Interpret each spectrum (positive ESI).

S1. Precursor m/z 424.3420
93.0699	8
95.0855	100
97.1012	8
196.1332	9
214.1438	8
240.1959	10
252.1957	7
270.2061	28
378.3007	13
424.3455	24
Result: The ion is C25H46NO4+. Elutes at 816 s.
Peaks:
  m/z 424.3455 C25H46NO4+ precursor
  m/z 378.3007 C23H40NO3+ (loss of C2H6O)
  m/z 270.2061 C15H28NO3+
  m/z 252.1957 C15H26NO2+
  m/z 240.1959 C14H26NO2+
  m/z 214.1438 C11H20NO3+
  m/z 196.1332 C11H18NO2+
  m/z 97.1012 C7H13+
  m/z 95.0855 C7H11+
  m/z 93.0699 C7H9+

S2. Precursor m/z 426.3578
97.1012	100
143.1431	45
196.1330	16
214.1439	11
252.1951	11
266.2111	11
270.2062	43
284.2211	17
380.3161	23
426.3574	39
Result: The ion is C25H48NO4+. Elutes at 845 s.
Peaks:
  m/z 426.3574 C25H48NO4+ precursor
  m/z 380.3161 C23H42NO3+ (loss of C2H6O)
  m/z 284.2211 C16H30NO3+
  m/z 270.2062 C15H28NO3+
  m/z 266.2111 C16H28NO2+
  m/z 252.1951 C15H26NO2+
  m/z 214.1439 C11H20NO3+
  m/z 196.1330 C11H18NO2+
  m/z 143.1431 C9H19O+
  m/z 97.1012 C7H13+

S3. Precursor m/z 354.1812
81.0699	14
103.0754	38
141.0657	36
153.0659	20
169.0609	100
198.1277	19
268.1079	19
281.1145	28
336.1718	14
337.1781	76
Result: Ion C20H24N3O3+, likely [M+H]+ of C20H23N3O3; structure open. Likely class: Indoles and derivatives. Elutes at 848 s.
Possible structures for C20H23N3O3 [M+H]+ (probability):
  Astepyrazinoxide, COc1nc(C)c(=O)n(O)c1Cc1c[nH]c2c(CC=C(C)C)cccc12: 0.18
  COc1nc(Cc2c[nH]c3c(CC=C(C)C)cccc23)c(=O)n(O)c1C: 0.07
  something else: 0.75
Peaks:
  m/z 337.1781 C20H23N3O2+•
  m/z 336.1718 C20H22N3O2+ (loss of H2O)
  m/z 268.1079 C15H14N3O2+ (loss of C5H10O)
  m/z 198.1277 C14H16N+
  m/z 169.0609 C7H9N2O3+
  m/z 153.0659 C7H9N2O2+
  m/z 141.0657 C6H9N2O2+
  m/z 103.0754 C5H11O2+
  m/z 81.0699 C6H9+

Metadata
Source: Solanum lycopersicum
Acquired on: Q Exactive
Extract: methanol-water (1:1)
Method: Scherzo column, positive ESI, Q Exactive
Time: 48h
Material: Seedling
Data set: Tomato Endophyte Positive Mode
